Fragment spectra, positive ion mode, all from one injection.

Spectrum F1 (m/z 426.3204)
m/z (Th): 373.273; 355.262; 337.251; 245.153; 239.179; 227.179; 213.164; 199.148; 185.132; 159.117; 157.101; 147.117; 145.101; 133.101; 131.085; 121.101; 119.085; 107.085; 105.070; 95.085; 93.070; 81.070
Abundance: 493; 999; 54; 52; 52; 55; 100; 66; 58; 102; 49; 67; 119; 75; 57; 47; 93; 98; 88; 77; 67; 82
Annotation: Neutral formula C24H40O5 ([M+NH4]+); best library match cholic acid, SMILES CC(CCC(=O)O)C1CCC2C3C(O)CC4CC(O)CCC4(C)C3CC(O)C12C. Stereochemistry is not determined. Class: Lipids and lipid-like molecules / Steroids and steroid derivatives. Retention 6.2 min.
Fragment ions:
81.070: C6H9+
93.070: C7H9+
95.085: C7H11+
105.070: C8H9+
107.085: C8H11+
119.085: C9H11+
121.101: C9H13+
131.085: C10H11+
133.101: C10H13+
145.101: C11H13+
147.117: C11H15+
157.101: C12H13+
159.117: C12H15+
185.132: C14H17+
199.148: C15H19+
213.164: C16H21+
227.179: C17H23+
337.251: C24H33O+ (loss of H11NO4)
355.262: C24H35O2+ (loss of H9NO3)
373.273: C24H37O3+ (loss of 2 H2O + NH3)

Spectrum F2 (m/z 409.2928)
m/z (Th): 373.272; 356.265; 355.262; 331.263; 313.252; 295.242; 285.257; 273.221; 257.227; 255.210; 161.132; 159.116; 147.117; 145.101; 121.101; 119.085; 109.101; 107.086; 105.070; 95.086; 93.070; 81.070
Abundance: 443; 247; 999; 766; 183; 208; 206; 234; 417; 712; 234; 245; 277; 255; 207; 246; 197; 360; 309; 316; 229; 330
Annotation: Likely formula C24H40O5 ([M+H]+, ion C24H41O5+). Likely class: Steroids and steroid derivatives. (p = 0.92). Retention 6.2 min.
Fragment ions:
81.070: C6H9+
93.070: C7H9+
95.086: C7H11+
105.070: C8H9+
107.086: C8H11+
109.101: C8H13+
119.085: C9H11+
121.101: C9H13+
145.101: C11H13+
147.117: C11H15+
159.116: C12H15+
161.132: C12H17+
257.227: C19H29+
273.221: C19H29O+
285.257: C21H33+
295.242: C22H31+
313.252: C22H33O+ (loss of C2H8O4)
331.263: C22H35O2+ (loss of C2H6O3)
355.262: C24H35O2+ (loss of 3 H2O)
373.272: C24H37O3+ (loss of 2 H2O)

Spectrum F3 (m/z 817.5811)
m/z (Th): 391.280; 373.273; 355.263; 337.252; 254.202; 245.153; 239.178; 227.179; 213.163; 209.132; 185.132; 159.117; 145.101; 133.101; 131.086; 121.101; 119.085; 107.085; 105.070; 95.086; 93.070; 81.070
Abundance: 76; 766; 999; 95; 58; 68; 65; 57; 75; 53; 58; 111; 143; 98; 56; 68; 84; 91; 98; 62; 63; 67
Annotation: Composition C48H81O10+; not identified further. Likely class: Steroids and steroid derivatives. (p = 1.00). Retention 6.2 min.
Candidates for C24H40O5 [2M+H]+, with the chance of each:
cholic acid, CC(CCC(=O)O)C1CCC2C3C(O)CC4CC(O)CCC4(C)C3CC(O)C12C 0.30
not listed 0.70
Fragment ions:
81.070: C6H9+
93.070: C7H9+
95.086: C7H11+
105.070: C8H9+
107.085: C8H11+
119.085: C9H11+
121.101: C9H13+
131.086: C10H11+
133.101: C10H13+
145.101: C11H13+
159.117: C12H15+
185.132: C14H17+
209.132: C16H17+
213.163: C16H21+
227.179: C17H23+
245.153: C16H21O2+
337.252: C24H33O+
355.263: C24H35O2+
373.273: C24H37O3+

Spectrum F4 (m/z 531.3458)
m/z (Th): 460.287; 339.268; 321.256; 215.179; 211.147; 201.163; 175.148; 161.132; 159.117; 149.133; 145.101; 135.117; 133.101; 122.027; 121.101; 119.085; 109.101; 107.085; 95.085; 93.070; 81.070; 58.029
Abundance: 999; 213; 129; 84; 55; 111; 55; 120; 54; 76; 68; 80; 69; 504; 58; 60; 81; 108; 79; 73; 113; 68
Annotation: Tentative composition C27H51N2O6S+. Likely class: Steroids and steroid derivatives. (p = 0.54). Retention 6.2 min.
Fragment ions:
58.029: C2H4NO+
81.070: C6H9+
93.070: C7H9+
95.085: C7H11+
107.085: C8H11+
109.101: C8H13+
119.085: C9H11+
121.101: C9H13+
122.027: C3H8NO2S+
133.101: C10H13+
135.117: C10H15+
145.101: C11H13+
149.133: C11H17+
159.117: C12H15+
161.132: C12H17+
175.148: C13H19+
201.163: C15H21+
211.147: C16H19+
215.179: C16H23+
339.268: C24H35O+
460.287: C27H42NO3S+ (loss of H9NO3)

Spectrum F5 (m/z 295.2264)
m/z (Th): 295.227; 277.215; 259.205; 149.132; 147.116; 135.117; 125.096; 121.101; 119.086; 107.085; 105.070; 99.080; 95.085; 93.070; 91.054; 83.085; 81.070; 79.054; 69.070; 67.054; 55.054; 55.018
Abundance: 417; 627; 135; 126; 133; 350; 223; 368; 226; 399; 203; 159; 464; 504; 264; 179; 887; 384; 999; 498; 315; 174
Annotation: Composition C18H31O3+; not identified further. (p = 1.00). Retention 6.2 min.
Fragment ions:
55.018: C3H3O+
55.054: C4H7+
67.054: C5H7+
69.070: C5H9+
79.054: C6H7+
81.070: C6H9+
83.085: C6H11+
91.054: C7H7+
93.070: C7H9+
95.085: C7H11+
99.080: C6H11O+
105.070: C8H9+
107.085: C8H11+
119.086: C9H11+
121.101: C9H13+
125.096: C8H13O+
135.117: C10H15+
147.116: C11H15+
149.132: C11H17+
259.205: C18H27O+ (loss of 2 H2O)
277.215: C18H29O2+ (loss of H2O)
295.227: C18H31O3+ precursor

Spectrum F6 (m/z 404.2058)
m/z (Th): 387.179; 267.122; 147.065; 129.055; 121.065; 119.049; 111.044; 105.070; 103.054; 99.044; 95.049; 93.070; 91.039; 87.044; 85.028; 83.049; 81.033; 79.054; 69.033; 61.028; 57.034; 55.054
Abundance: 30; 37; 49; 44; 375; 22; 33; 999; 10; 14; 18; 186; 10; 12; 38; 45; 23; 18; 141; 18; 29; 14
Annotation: Likely formula C22H26O6 ([M+NH4]+, ion C22H30NO6+). (p = 0.98). Retention 6.3 min.
Candidates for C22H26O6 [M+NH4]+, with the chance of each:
Cc1ccc(C2OC3COC(c4ccc(C)cc4)OC3C(C(O)CO)O2)cc1 0.47
Cc1ccc(C2OCC(C(O)C(O)C3COC(c4ccc(C)cc4)O3)O2)cc1 0.09
Cc1ccccc1C1OC2COC(c3ccccc3C)OC2C(C(O)CO)O1 0.04
Cc1ccc(C2OCC(C3OC(c4ccc(C)cc4)OC3C(O)CO)O2)cc1 0.03
not listed 0.37
Fragment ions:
69.033: C4H5O+
83.049: C5H7O+
93.070: C7H9+
105.070: C8H9+
121.065: C8H9O+
129.055: C6H9O3+
147.065: C6H11O4+

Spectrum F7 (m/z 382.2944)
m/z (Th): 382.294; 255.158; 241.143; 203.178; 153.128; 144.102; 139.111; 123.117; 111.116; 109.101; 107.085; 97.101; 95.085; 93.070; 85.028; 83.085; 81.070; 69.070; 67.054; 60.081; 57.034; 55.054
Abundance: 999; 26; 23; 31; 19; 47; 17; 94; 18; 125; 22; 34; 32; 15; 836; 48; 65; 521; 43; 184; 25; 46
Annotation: CAR 15:2, C22H39NO4, [M+H]+; acylcarnitine by its class-specific fragments. Retention 6.3 min.
Fragment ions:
55.054: C4H7+
60.081: C3H10N+
67.054: C5H7+
69.070: C5H9+
81.070: C6H9+
83.085: C6H11+
85.028: C4H5O2+
97.101: C7H13+
109.101: C8H13+
123.117: C9H15+
144.102: C7H14NO2+
382.294: C22H40NO4+ precursor

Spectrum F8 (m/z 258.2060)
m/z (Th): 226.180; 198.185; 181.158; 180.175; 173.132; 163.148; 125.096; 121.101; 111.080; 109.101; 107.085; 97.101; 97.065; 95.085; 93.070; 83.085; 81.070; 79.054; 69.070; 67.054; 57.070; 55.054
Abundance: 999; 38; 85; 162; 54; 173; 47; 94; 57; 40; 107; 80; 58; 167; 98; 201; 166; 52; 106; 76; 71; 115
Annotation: Composition C14H28NO3+; not identified further. (p = 1.00). Retention 6.3 min.
Fragment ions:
55.054: C4H7+
57.070: C4H9+
67.054: C5H7+
69.070: C5H9+
79.054: C6H7+
81.070: C6H9+
83.085: C6H11+
93.070: C7H9+
95.085: C7H11+
97.065: C6H9O+
97.101: C7H13+
107.085: C8H11+
111.080: C7H11O+
121.101: C9H13+
125.096: C8H13O+
163.148: C12H19+ (loss of C2H9NO3)
173.132: C13H17+ (loss of CH11NO3)
180.175: C12H22N+ (loss of C2H6O3)
181.158: C12H21O+ (loss of C2H7NO2)
226.180: C13H24NO2+ (loss of CH4O)

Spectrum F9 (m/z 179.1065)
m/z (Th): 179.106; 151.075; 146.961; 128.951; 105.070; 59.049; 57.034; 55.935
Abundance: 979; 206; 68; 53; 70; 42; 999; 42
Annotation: Likely formula C11H14O2 ([M+H]+, ion C11H15O2+). (p = 0.97). Retention 6.3 min.
Candidates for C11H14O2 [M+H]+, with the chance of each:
1-(4-ethoxyphenyl)propan-1-one, CCOc1ccc(C(=O)CC)cc1 0.19
5-phenylvaleric acid, O=C(O)CCCCc1ccccc1 0.05
not listed 0.76
Fragment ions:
57.034: C3H5O+
59.049: C3H7O+
105.070: C8H9+ (loss of C3H6O2)
151.075: C9H11O2+ (loss of C2H4)
179.106: C11H15O2+ precursor

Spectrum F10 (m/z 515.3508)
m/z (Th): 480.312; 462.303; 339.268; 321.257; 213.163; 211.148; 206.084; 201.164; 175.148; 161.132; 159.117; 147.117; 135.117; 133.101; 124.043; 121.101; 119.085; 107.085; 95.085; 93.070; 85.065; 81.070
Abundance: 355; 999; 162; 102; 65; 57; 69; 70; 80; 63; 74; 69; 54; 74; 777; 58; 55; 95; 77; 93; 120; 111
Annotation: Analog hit: Taurochenodeoxycholic acid | CC(CCC(=O)NCCS(=O)(=O)O)C1CCC2C3C(O)CC4CC(O)CCC4(C)C3CCC12C | [M+NH4]+ | delta -1.9793 | +CH2 -O. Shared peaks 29, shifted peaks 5. That gives C27H47NO5S ([M+NH4]+). The scaffold is a hypothesis. Retention 6.4 min.
Fragment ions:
81.070: C6H9+
85.065: C5H9O+
93.070: C7H9+
95.085: C7H11+
107.085: C8H11+
119.085: C9H11+
121.101: C9H13+
124.043: C3H10NO2S+
133.101: C10H13+
135.117: C10H15+
147.117: C11H15+
159.117: C12H15+
161.132: C12H17+
175.148: C13H19+
201.164: C15H21+
206.084: C8H16NO3S+
339.268: C24H35O+
462.303: C27H44NO3S+ (loss of 2 H2O + NH3)
480.312: C27H46NO4S+ (loss of H2O + NH3)

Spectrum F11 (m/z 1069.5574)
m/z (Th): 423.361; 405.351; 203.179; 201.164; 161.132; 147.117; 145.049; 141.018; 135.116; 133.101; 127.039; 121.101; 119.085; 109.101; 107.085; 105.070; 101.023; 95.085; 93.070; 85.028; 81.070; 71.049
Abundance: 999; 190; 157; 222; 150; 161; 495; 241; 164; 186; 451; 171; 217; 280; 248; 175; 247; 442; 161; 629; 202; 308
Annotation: Soyasaponin bg, CC1=C(O)C(=O)CC(OC2CC(C)(C)CC3C4=CCC5C6(C)CCC(OC7OC(C(=O)O)C(O)C(O)C7OC7OC(CO)C(O)C(O)C7OC7OC(C)C(O)C(O)C7O)C(C)(CO)C6CCC5(C)C4(C)CCC23C)O1 or a close isomer (C54H84O21, [M+H]+). (p = 0.91). Retention 6.4 min.
Candidates, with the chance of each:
Soyasaponin bg, CC1=C(O)C(=O)CC(OC2CC(C)(C)CC3C4=CCC5C6(C)CCC(OC7OC(C(=O)O)C(O)C(O)C7OC7OC(CO)C(O)C(O)C7OC7OC(C)C(O)C(O)C7O)C(C)(CO)C6CCC5(C)C4(C)CCC23C)O1 as [M+H]+ 0.22
Primulic acid, CC1OC(OC2C(OC3CCC4(C)C(CCC5(C)C4CC=C4C6CC(C)(C)CCC6(CO)C(O)CC45C)C3(C)C)OC(C(=O)O)C(OC3OC(COC4OC(CO)C(O)C(O)C4O)C(O)C(O)C3O)C2O)C(O)C(O)C1O as [M+H-2H2O]+ 0.03
not listed 0.75
Fragment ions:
71.049: C4H7O+
81.070: C6H9+
85.028: C4H5O2+
93.070: C7H9+
95.085: C7H11+
101.023: C4H5O3+
105.070: C8H9+
107.085: C8H11+
109.101: C8H13+
119.085: C9H11+
121.101: C9H13+
127.039: C6H7O3+
133.101: C10H13+
135.116: C10H15+
141.018: C6H5O4+
145.049: C6H9O4+
147.117: C11H15+
161.132: C12H17+
201.164: C15H21+
203.179: C15H23+
405.351: C30H45+
423.361: C30H47O+

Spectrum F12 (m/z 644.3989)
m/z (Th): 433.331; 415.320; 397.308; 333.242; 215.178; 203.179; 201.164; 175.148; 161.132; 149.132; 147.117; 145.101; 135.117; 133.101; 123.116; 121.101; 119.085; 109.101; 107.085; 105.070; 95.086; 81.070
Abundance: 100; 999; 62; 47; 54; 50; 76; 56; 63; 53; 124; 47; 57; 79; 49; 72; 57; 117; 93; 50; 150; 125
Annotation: Likely formula C33H54O11 ([M+NH4]+, ion C33H58NO11+). Likely class: Steroids and steroid derivatives. (p = 0.94). Retention 6.4 min.
Fragment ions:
81.070: C6H9+
95.086: C7H11+
105.070: C8H9+
107.085: C8H11+
109.101: C8H13+
119.085: C9H11+
121.101: C9H13+
123.116: C9H15+
133.101: C10H13+
135.117: C10H15+
145.101: C11H13+
147.117: C11H15+
149.132: C11H17+
161.132: C12H17+
175.148: C13H19+
201.164: C15H21+
203.179: C15H23+
215.178: C16H23+
333.242: C21H33O3+
415.320: C27H43O3+
433.331: C27H45O4+

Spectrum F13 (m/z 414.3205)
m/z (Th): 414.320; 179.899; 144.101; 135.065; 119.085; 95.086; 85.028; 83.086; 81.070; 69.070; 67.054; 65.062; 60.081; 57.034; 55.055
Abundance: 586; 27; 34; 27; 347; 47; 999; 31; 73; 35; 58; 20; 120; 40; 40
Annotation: Fragments are those of a acylcarnitine. Mass fits CAR 16:1;O, C23H43NO5, as [M+H]+. Retention 6.4 min.
Fragment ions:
57.034: C3H5O+
60.081: C3H10N+
67.054: C5H7+
81.070: C6H9+
85.028: C4H5O2+
95.086: C7H11+
119.085: C9H11+
414.320: C23H44NO5+ precursor

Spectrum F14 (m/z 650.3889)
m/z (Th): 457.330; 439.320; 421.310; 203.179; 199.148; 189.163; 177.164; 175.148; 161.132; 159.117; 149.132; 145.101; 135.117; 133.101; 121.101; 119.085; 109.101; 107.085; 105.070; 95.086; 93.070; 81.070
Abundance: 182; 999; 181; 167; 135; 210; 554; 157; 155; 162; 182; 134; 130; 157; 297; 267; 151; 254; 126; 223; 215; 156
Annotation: Likely formula C35H52O10 ([M+NH4]+, ion C35H56NO10+). (p = 0.92). Retention 6.5 min.
Fragment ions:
81.070: C6H9+
93.070: C7H9+
95.086: C7H11+
105.070: C8H9+
107.085: C8H11+
109.101: C8H13+
119.085: C9H11+
121.101: C9H13+
133.101: C10H13+
135.117: C10H15+
145.101: C11H13+
149.132: C11H17+
159.117: C12H15+
161.132: C12H17+
175.148: C13H19+
177.164: C13H21+
189.163: C14H21+
199.148: C15H19+
203.179: C15H23+
421.310: C29H41O2+
439.320: C29H43O3+
457.330: C29H45O4+

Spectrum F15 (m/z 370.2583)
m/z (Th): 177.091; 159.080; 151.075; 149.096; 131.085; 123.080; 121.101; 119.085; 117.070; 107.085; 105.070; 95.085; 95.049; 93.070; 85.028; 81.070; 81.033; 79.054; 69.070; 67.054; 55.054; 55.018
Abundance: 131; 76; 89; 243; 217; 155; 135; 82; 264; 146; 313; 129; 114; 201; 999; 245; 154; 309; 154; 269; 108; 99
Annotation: [M+H]+ of CAR 13:2;O, C20H35NO5 (rule-based lipid annotation). Retention 6.5 min.
Fragment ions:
55.018: C3H3O+
55.054: C4H7+
67.054: C5H7+
69.070: C5H9+
79.054: C6H7+
81.033: C5H5O+
81.070: C6H9+
85.028: C4H5O2+
93.070: C7H9+
95.049: C6H7O+
95.085: C7H11+
105.070: C8H9+
107.085: C8H11+
117.070: C9H9+
119.085: C9H11+
121.101: C9H13+
123.080: C8H11O+
131.085: C10H11+
149.096: C10H13O+
151.075: C9H11O2+
159.080: C11H11O+
177.091: C11H13O2+

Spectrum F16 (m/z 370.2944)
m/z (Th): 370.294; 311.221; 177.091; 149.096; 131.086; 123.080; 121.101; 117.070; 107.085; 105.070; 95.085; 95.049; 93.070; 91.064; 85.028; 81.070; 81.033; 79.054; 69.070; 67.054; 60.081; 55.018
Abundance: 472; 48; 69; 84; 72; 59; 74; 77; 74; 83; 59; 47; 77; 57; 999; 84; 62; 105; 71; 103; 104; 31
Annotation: [M+H]+ of CAR 14:1, C21H39NO4 (rule-based lipid annotation). Retention 6.5 min.
Fragment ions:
60.081: C3H10N+
67.054: C5H7+
69.070: C5H9+
79.054: C6H7+
81.033: C5H5O+
81.070: C6H9+
85.028: C4H5O2+
93.070: C7H9+
95.049: C6H7O+
95.085: C7H11+
105.070: C8H9+
107.085: C8H11+
117.070: C9H9+
121.101: C9H13+
123.080: C8H11O+
131.086: C10H11+
149.096: C10H13O+
177.091: C11H13O2+
311.221: C18H31O4+ (loss of C3H9N)
370.294: C21H40NO4+ precursor

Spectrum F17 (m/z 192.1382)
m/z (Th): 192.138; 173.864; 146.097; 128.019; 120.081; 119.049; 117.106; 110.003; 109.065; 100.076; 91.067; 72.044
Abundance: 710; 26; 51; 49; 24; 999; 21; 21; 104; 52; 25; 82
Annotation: Composition C12H18NO+; not identified further. Likely class: Benzene and substituted derivatives. (p = 1.00). Retention 6.5 min.
Fragment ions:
72.044: C3H6NO+
100.076: C5H10NO+ (loss of C7H8)
109.065: C7H9O+ (loss of C5H9N)
119.049: C8H7O+ (loss of C4H11N)
146.097: C10H12N+ (loss of C2H6O)
192.138: C12H18NO+ precursor

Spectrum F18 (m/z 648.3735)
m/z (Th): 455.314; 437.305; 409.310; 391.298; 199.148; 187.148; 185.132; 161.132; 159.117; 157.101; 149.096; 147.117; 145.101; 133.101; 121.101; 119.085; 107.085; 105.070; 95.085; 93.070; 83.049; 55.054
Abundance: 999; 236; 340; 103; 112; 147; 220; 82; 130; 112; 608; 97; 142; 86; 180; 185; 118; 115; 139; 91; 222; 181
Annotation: Likely formula C35H50O10 ([M+NH4]+, ion C35H54NO10+). (p = 0.96). Retention 6.5 min.
Fragment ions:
55.054: C4H7+
83.049: C5H7O+
93.070: C7H9+
95.085: C7H11+
105.070: C8H9+
107.085: C8H11+
119.085: C9H11+
121.101: C9H13+
133.101: C10H13+
145.101: C11H13+
147.117: C11H15+
149.096: C10H13O+
157.101: C12H13+
159.117: C12H15+
161.132: C12H17+
185.132: C14H17+
187.148: C14H19+
199.148: C15H19+
391.298: C28H39O+
409.310: C28H41O2+
437.305: C29H41O3+
455.314: C29H43O4+

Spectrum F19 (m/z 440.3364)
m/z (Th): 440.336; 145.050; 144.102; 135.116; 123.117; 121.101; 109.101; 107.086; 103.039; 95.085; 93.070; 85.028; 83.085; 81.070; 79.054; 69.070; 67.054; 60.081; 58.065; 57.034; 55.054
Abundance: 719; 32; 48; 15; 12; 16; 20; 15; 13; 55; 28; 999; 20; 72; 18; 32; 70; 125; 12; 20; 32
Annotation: Fragments are those of a acylcarnitine. Mass fits CAR 18:2;O, C25H45NO5, as [M+H]+. Retention 6.6 min.
Fragment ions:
60.081: C3H10N+
67.054: C5H7+
81.070: C6H9+
85.028: C4H5O2+
95.085: C7H11+
144.102: C7H14NO2+
440.336: C25H46NO5+ precursor

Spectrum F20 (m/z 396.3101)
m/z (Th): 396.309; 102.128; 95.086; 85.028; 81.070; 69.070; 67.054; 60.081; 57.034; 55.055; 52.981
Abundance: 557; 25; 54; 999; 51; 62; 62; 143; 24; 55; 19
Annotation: Composition C23H42NO4+; not identified further. Likely class: Fatty Acyls. (p = 1.00). Retention 6.6 min.
Fragment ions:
55.055: C4H7+
60.081: C3H10N+
67.054: C5H7+
69.070: C5H9+
81.070: C6H9+
85.028: C4H5O2+
95.086: C7H11+
396.309: C23H42NO4+ precursor

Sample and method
Source: Mus musculus
Mass spectrometer: Q Exactive
Preparation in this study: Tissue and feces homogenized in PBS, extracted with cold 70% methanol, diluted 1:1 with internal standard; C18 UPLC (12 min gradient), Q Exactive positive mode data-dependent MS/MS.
This injection: material: ileum; genotype: Baat knockout; extract: 70% methanol
Data set: BAAT knockout mouse metabolome
